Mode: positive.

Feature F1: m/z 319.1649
106.0641[6] [C7H8N+]  124.0744[7] [C7H10NO+ loss of C10H13NO3]  134.0594[20] [C8H8NO+ loss of C9H15NO3]  135.0664[8]  148.0749[100] [C9H10NO+ loss of C8H13NO3]  149.0795[13]  166.0851[61] [C9H12NO2+ loss of C8H11NO2]  167.0886[6]  176.0700[22] [C10H10NO2+ loss of C7H13NO2]  194.0804[58] [C10H12NO3+ loss of C7H11NO]
Annotation: Likely formula C17H22N2O4 ([M+H]+, ion C17H23N2O4+). Confidence 0.88. Observed at 3.9 min.

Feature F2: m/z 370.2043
91.0533[35] [C7H7+]  105.0687[59] [C8H9+]  119.0847[64] [C9H11+]  132.0100[100] [C4H6NO2S+]  133.1001[44] [C10H13+]  189.1631[75] [C14H21+ loss of C5H11NO4S]  264.1782[28]  310.1830[78] [C17H28NO2S+ loss of C2H4O2]  324.1989[56] [C18H30NO2S+ loss of CH2O2]  370.2038[30] [C19H32NO4S+ precursor]
Annotation: Likely formula C19H31NO4S ([M+H]+, ion C19H32NO4S+). Confidence 0.94. Observed at 5.1 min.

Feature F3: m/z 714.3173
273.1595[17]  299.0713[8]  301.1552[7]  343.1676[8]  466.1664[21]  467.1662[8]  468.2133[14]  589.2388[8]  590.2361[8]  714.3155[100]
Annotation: No annotation. Observed at 4.4 min.

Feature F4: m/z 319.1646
124.0745[9] [C7H10NO+ loss of C10H13NO3]  134.0587[27] [C8H8NO+ loss of C9H15NO3]  135.0657[6]  148.0750[100] [C9H10NO+ loss of C8H13NO3]  149.0786[13]  166.0850[60] [C9H12NO2+ loss of C8H11NO2]  176.0702[17] [C10H10NO2+ loss of C7H13NO2]  194.0806[56] [C10H12NO3+ loss of C7H11NO]  229.1328[11] [C14H17N2O+ loss of C3H6O3]  257.1291[7]
Annotation: Likely formula C17H22N2O4 ([M+H]+, ion C17H23N2O4+). Confidence 0.87. Observed at 3.9 min.

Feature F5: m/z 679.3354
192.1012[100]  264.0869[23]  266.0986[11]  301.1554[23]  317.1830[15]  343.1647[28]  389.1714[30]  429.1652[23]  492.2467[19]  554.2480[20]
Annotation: Not annotated. Observed at 4.6 min.

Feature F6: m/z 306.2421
69.0694[2] [C5H9+]  80.0487[31] [C5H6N+]  81.0526[2]  93.0701[1] [C7H9+]  97.0664[2]  101.0598[1] [C5H9O2+]  306.2417[100] [C19H32NO2+ precursor]
Annotation: Composition C19H32NO2+; not identified further. Confidence 1.00. Observed at 4.6 min.

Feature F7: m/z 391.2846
119.0847[18] [C9H11+]  133.1006[24] [C10H13+]  145.0998[28] [C11H13+]  147.1160[29] [C11H15+]  159.1159[27] [C12H15+]  173.1321[24] [C13H17+]  213.1632[21] [C16H21+ loss of C8H18O4]  337.2523[45] [C24H33O+ loss of 3 H2O]  355.2629[100]  356.2655[26]
Annotation: Neutral formula C24H40O5 ([M+H-H2O]+); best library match cholic acid, SMILES CC(CCC(=O)O)C1CCC2C3C(O)CC4CC(O)CCC4(C)C3CC(O)C12C. The spectrum does not separate it from 3a,4b,7a-trihydroxy-5b-cholanoic acid (CC(CCC(=O)O)C1CCC2C3C(O)CC4C(O)C(O)CCC4(C)C3CCC12C). Observed at 4.2 min.

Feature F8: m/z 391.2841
119.0853[17] [C9H11+]  145.1003[37] [C11H13+]  147.1156[17] [C11H15+]  159.1150[23] [C12H15+]  173.1302[17]  199.1468[32] [C15H19+ loss of C9H20O4]  213.1618[22] [C16H21+ loss of C8H18O4]  337.2520[34] [C24H33O+ loss of 3 H2O]  355.2634[100]  356.2668[24]
Annotation: Putatively cholic acid (C24H40O5, [M+H-H2O]+): OC1CC2CC(O)CCC2(C)C2CC(O)C3(C)C(C(C)CCC(=O)O)CCC3C12. Observed at 4.0 min.

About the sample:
Source: Homo sapiens
Instrument: maXis
Preparation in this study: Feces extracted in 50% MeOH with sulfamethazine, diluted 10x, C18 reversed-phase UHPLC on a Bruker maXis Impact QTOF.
This injection: extract: 50% methanol; material: feces; clinical group: HIV infection with opioid and methamphetamine addiction; method: C18 RP-UHPLC, Bruker maXis Impact; treatment: no buffer
Study: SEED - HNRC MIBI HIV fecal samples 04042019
